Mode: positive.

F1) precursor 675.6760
strong (>30%): 338.3426 [C22H44NO+] 675.6765 [C44H87N2O2+ (precursor)]
medium (5-30%): 303.3045 [C22H39+] 321.3159 [C22H41O+]
Call: The ion is C44H87N2O2+. Likely class: Fatty Acyls. Eluted at 4.5 min.

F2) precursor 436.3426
strong (>30%): 149.0238 [C8H5O3+] 391.2828 [C24H39O4+ (C2H7N lost)] 436.3438 [C26H46NO4+ (precursor)]
medium (5-30%): 167.0346 [C8H7O4+] 279.1597 [C16H23O4+]
weak (<5%): 100.1154 261.1531
Call: C26H46NO4+; most likely C26H42O4 as [M+NH4]+. No structure assigned. Likely class: Benzene and substituted derivatives. Eluted at 3.8 min.

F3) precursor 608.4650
strong (>30%): 608.4644 [C32H67NO7P+ (precursor)]
medium (5-30%): 184.0736 [C5H15NO4P+] 590.4548 [C32H65NO6P+ (H2O lost)]
weak (<5%): 86.0977 104.1080 [C5H14NO+] 125.0004 [C2H6O4P+] 258.1108 425.3991 [C27H53O3+] 531.3796 [C29H56O6P+ (C3H11NO lost)] 606.5248
Call: lysophosphatidylcholine; LPC 24:0; C32H66NO7P; [M+H]+. Eluted at 5.2 min.

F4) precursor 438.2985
strong (>30%): 266.2849 [C18H36N+] 438.2987 [C21H45NO6P+ (precursor)]
medium (5-30%): 284.2953 [C18H38NO+] 420.2879 [C21H43NO5P+ (H2O lost)]
weak (<5%): 155.0103 [C3H8O5P+] 364.2625 [C18H39NO4P+ (C3H6O2 lost)] 395.2568
Call: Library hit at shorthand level: LPE O-16:1 | C21H44NO6P | [M+H]+. (ether lysophosphatidylethanolamine). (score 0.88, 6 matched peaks). Eluted at 1.9 min.

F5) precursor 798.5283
strong (>30%): 391.2837 [C24H39O4+] 613.5176 [C40H69O4+] 798.5343 [C43H77NO10P+ (precursor)]
medium (5-30%): 149.0233 [C8H5O3+] 681.5555
weak (<5%): 167.0356 261.1531 279.1607 [C16H23O4+] 327.2915 [C20H39O3+] 408.3175 680.5456 [C40H74NO7+] 699.5809 739.4755
Call: Level 3: PS 37:4 | C43H76NO10P | [M+H]+. Eluted at 5.5 min.

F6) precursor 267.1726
strong (>30%): 98.9855 [H4O4P+] 267.1727 [C12H28O4P+ (precursor)]
medium (5-30%): 80.9743 [H2O3P+] 155.0462 [C4H12O4P+] 211.1082
Call: Tributyl phosphate, CCCCOP(=O)(OCCCC)OCCCC; C12H27O4P, [M+H]+. No standard was run. Likely class: Organic phosphoric acids and derivatives. Eluted at 1.1 min.
Chance of each structure for C12H27O4P [M+H]+: Tributyl phosphate, CCCCOP(=O)(OCCCC)OCCCC, p=92% | something else, p=8%

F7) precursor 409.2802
strong (>30%): 308.1982 [C16H26N3O3+] 392.2563 [C21H34N3O4+ (NH3 lost)]
medium (5-30%): 374.2455 [C21H32N3O3+ (H2O + NH3 lost)] 409.2831 [C21H37N4O4+ (precursor)]
weak (<5%): 207.1136 [C11H15N2O2+] 224.1403 [C11H18N3O2+]
Call: Best ion formula, uncertain: C21H37N4O4+. Eluted at 0.8 min.

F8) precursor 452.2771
strong (>30%): 311.2574 [C19H35O3+] 452.2770 [C21H43NO7P+ (precursor)]
medium (5-30%): 434.2665 [C21H41NO6P+ (H2O lost)] 435.3533
weak (<5%): 280.2600
Call: [M+H]+ of LPE 16:1, C21H42NO7P (rule-based lipid annotation). Eluted at 1.1 min.

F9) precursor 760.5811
strong (>30%): 760.5868 [C42H83NO8P+ (precursor)]
medium (5-30%): 184.0736 [C5H15NO4P+] 532.3375 [C27H51NO7P+]
weak (<5%): 473.2686 485.2669 510.3610 510.3987 529.3240 533.3464 534.3483 743.5201 743.5740 758.1558
Call: Fragments are those of a phosphatidylcholine. Mass fits PC 34:1, C42H82NO8P, as [M+H]+. Eluted at 2.0 min.

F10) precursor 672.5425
strong (>30%): 264.2687 [C18H34N+] 492.4796 [C32H62NO2+] 654.5320 [C38H72NO7+ (H2O lost)] 672.5364 [C38H74NO8+ (precursor)]
medium (5-30%): 282.2768 474.4713 [C32H60NO+] 510.4844 655.4488
weak (<5%): 637.5159
Call: Head-group and chain ions give hexosylceramide: HexCer 18:1;O2/14:0, C38H73NO8, [M+H]+. Eluted at 5.3 min.

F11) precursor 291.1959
strong (>30%): 161.0602 [C10H9O2+ (piece *C(=O)C=Cc1ccc(OC)cc1)] 179.0708 [C10H11O3+ (piece *OC(=O)C=Cc1ccc(OC)cc1)]
medium (5-30%): 133.0655 [C9H9O+ (piece *C=Cc1ccc(OC)cc1)] 291.1985 [C18H27O3+ (precursor)]
weak (<5%): 118.0416
Call: Octinoxate, CCCCC(CC)COC(=O)C=Cc1ccc(OC)cc1; C18H26O3, [M+H]+. No standard was run. Likely class: Cinnamic acids and derivatives. Eluted at 2.1 min.
Chance of each structure for C18H26O3 [M+H]+: Octinoxate, CCCCC(CC)COC(=O)C=Cc1ccc(OC)cc1, p=99% | something else, p=1%

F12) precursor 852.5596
strong (>30%): 575.5040 [C37H67O4+]
medium (5-30%): 835.5336 [C43H80O13P+ (NH3 lost)] 852.5619 [C43H83NO13P+ (precursor)]
Call: C43H83NO13P+; most likely C43H79O13P as [M+NH4]+. No structure assigned. Likely class: Glycerophospholipids. Eluted at 5.1 min.

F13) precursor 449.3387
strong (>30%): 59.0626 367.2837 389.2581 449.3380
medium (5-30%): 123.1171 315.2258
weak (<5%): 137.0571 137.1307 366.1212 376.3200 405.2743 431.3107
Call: No annotation. Eluted at 3.2 min.

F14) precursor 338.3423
strong (>30%): 321.3165 [C22H41O+ (NH3 lost)] 338.3427 [C22H44NO+ (precursor)]
medium (5-30%): 69.0719 83.0874 97.1023 [C7H13+] 135.1176 [C10H15+] 149.1330 [C11H17+] 303.3059 [C22H39+ (H2O + NH3 lost)]
weak (<5%): 55.0570 57.0727 71.0877 81.0718 95.0863 [C7H11+] 107.0865 [C8H11+] 109.1017 [C8H13+] 111.1179 [C8H15+] 121.1015 [C9H13+] 163.1485 [C12H19+]
Call: The ion is C22H44NO+. Likely class: Fatty Acyls. Eluted at 4.5 min.

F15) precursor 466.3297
strong (>30%): 294.3157 [C20H40N+] 312.3268 [C20H42NO+] 448.3192 [C23H47NO5P+ (H2O lost)] 466.3289 [C23H49NO6P+ (precursor)]
medium (5-30%): 392.2929 [C20H43NO4P+ (C3H6O2 lost)]
weak (<5%): 155.0110 423.2879 [C21H44O6P+ (C2H5N lost)]
Call: C23H49NO6P+; most likely C23H48NO6P as [M+H]+. No structure assigned. Likely class: Glycerophospholipids. Eluted at 2.8 min.

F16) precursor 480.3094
strong (>30%): 339.2917 [C21H39O3+] 480.3111 [C23H47NO7P+ (precursor)]
medium (5-30%): 308.2972 [C20H38NO+] 462.3010 [C23H45NO6P+ (H2O lost)]
weak (<5%): 419.2590 [C21H40O6P+ (C2H7NO lost)]
Call: LPE 18:1, C23H46NO7P, [M+H]+; lysophosphatidylethanolamine by its class-specific fragments. Eluted at 1.8 min.

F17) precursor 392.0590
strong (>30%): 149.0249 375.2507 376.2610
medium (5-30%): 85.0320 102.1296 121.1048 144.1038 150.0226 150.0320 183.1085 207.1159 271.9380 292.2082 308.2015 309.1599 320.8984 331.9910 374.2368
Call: Unknown. Eluted at 0.6 min.

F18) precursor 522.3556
strong (>30%): 184.0741 [C5H15NO4P+] 522.3558 [C26H53NO7P+ (precursor)]
medium (5-30%): 104.1083 [C5H14NO+] 504.3464 [C26H51NO6P+ (H2O lost)]
weak (<5%): 86.0981 125.0005 [C2H6O4P+] 339.2913 [C21H39O3+] 520.6959
Call: lysophosphatidylcholine; LPC 18:1; C26H52NO7P; [M+H]+. Eluted at 1.7 min.

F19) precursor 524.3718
strong (>30%): 184.0736 [C5H15NO4P+] 524.3704 [C26H55NO7P+ (precursor)]
medium (5-30%): 104.1080 [C5H14NO+] 506.3610 [C26H53NO6P+ (H2O lost)]
weak (<5%): 86.0977 [C5H12N+] 124.9997 [C2H6O4P+] 198.0885 [C6H17NO4P+] 341.3044 [C21H41O3+] 447.2895 522.6995
Call: [M+H]+ of LPC 18:0, C26H54NO7P (rule-based lipid annotation). Eluted at 2.5 min.

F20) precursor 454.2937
strong (>30%): 313.2744 [C19H37O3+] 454.2936 [C21H45NO7P+ (precursor)]
medium (5-30%): 282.2811 [C18H36NO+] 393.2388 [C19H38O6P+ (C2H7NO lost)] 436.2834 [C21H43NO6P+ (H2O lost)]
Call: lysophosphatidylethanolamine; LPE 16:0; C21H44NO7P; [M+H]+. Eluted at 1.6 min.

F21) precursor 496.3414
strong (>30%): 184.0737 [C5H15NO4P+] 496.3400 [C24H51NO7P+ (precursor)]
medium (5-30%): 104.1083 [C5H14NO+] 478.3302 [C24H49NO6P+ (H2O lost)]
weak (<5%): 86.0981 125.0002 [C2H6O4P+] 313.2744 [C19H37O3+] 419.2565 494.7625
Call: LPC 16:0, C24H50NO7P, [M+H]+; lysophosphatidylcholine by its class-specific fragments. Eluted at 1.6 min.

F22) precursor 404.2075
strong (>30%): 105.0712 [C8H9+] 121.0656 [C8H9O+] 267.1232 [C14H19O5+] 387.1800 [C22H27O6+ (NH3 lost)] 404.2073 [C22H30NO6+ (precursor)]
medium (5-30%): 69.0360 93.0714 129.0556 [C6H9O3+] 147.0654 [C6H11O4+] 281.1029 [C14H17O6+] 369.1688 [C22H25O5+ (H2O + NH3 lost)]
weak (<5%): 111.0452 119.0494
Call: C22H30NO6+; most likely C22H26O6 as [M+NH4]+. No structure assigned. Eluted at 0.5 min.
Chance of each structure for C22H26O6 [M+NH4]+: Cc1ccc(C2OC3COC(c4ccc(C)cc4)OC3C(C(O)CO)O2)cc1, p=47% | Cc1cccc(C2OC3COC(c4cccc(C)c4)OC3C(C(O)CO)O2)c1, p=6% | Cc1ccccc1C1OC2COC(c3ccccc3C)OC2C(C(O)CO)O1, p=5% | Cc1ccc(C2OCC(C3OC(c4ccc(C)cc4)OC3C(O)CO)O2)cc1, p=4% | something else, p=38%

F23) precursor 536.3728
strong (>30%): 395.3536 [C25H47O3+] 536.3714 [C27H55NO7P+ (precursor)]
medium (5-30%): 518.3576
weak (<5%): 281.0508 321.3174 364.3563 [C24H46NO+] 415.0284 475.3228 [C25H48O6P+ (C2H7NO lost)] 476.2682
Call: LPE 22:1, C27H54NO7P, [M+H]+; lysophosphatidylethanolamine by its class-specific fragments. Eluted at 3.5 min.

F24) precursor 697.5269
strong (>30%): 697.5228 [C37H75N2NaO6P+ (precursor)]
medium (5-30%): 514.4573 638.4524 [C34H66NNaO6P+ (C3H9N lost)]
weak (<5%): 695.3099
Call: [M+Na]+ of SM 32:1;O2, C37H75N2O6P. Eluted at 5.2 min.

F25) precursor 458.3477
strong (>30%): 315.1819 [C16H27O6+] 441.3213 [C25H45O6+ (NH3 lost)] 458.3483 [C25H48NO6+ (precursor)]
medium (5-30%): 121.0676 165.0911 [C10H13O2+] 291.2316
weak (<5%): 89.0610 177.1128 247.2122 361.3326 [C21H45O4+ (C4H3NO2 lost)]
Call: C25H48NO6+; most likely C25H44O6 as [M+NH4]+. No structure assigned. Likely class: Benzene and substituted derivatives. Eluted at 1.5 min.
Chance of each structure for C25H44O6 [M+NH4]+: CCCCCCC(C)(C)c1ccc(OCCOCCOCCOCCOCCO)cc1, p=50% | CCCCCCCCCc1ccc(OCCOCCOCCOCCOCCO)cc1, p=6% | CCC(C)CCC(CC)c1ccc(OCCOCCOCCOCCOCCO)cc1, p=4% | CCCCCC(C)(CC)c1ccc(OCCOCCOCCOCCOCCO)cc1, p=4% | something else, p=36%

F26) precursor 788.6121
strong (>30%): 788.6179 [C44H87NO8P+ (precursor)]
medium (5-30%): 184.0731 [C5H15NO4P+] 603.5334 [C39H71O4+]
weak (<5%): 263.2356 313.2849 397.2984 398.2964 513.3434 599.4935 599.5105 601.5176 608.5582 645.4868 [C36H70O7P+] 708.5796 770.5457 770.5862 770.6113 [C44H85NO7P+ (H2O lost)] 786.0895
Call: Fragments are those of a phosphatidylcholine. Mass fits PC 36:1, C44H86NO8P, as [M+H]+. Eluted at 4.9 min.

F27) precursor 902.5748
strong (>30%): 625.5200
medium (5-30%): 339.2896 [C21H39O3+] 885.3640 885.5493 [C47H82O13P+ (NH3 lost)] 902.5730 [C47H85NO13P+ (precursor)]
Call: phosphatidylinositol; PI 38:5; C47H81O13P; [M+NH4]+. Eluted at 5.3 min.

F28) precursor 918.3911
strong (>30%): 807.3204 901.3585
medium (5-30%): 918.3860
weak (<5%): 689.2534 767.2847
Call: Not annotated. Eluted at 3.2 min.

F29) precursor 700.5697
strong (>30%): 184.0739 264.2669 520.5138 682.5681
medium (5-30%): 143.1555 311.2683 390.2887 [C20H40NO6+] 502.4763 502.5017 [C34H64NO+] 503.4582 538.5249 571.4781
weak (<5%): 88.1114 119.0831 236.2378 [C16H30N+] 490.4951 537.4531 [C33H61O5+] 682.5134
Call: hexosylceramide; HexCer 18:1;O2/16:0; C40H77NO8; [M+H]+. Eluted at 4.9 min.

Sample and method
Species: Mus musculus
Genotype: db/m
Enos background: +/+
Material: sciatic nerve
Health: control
Title: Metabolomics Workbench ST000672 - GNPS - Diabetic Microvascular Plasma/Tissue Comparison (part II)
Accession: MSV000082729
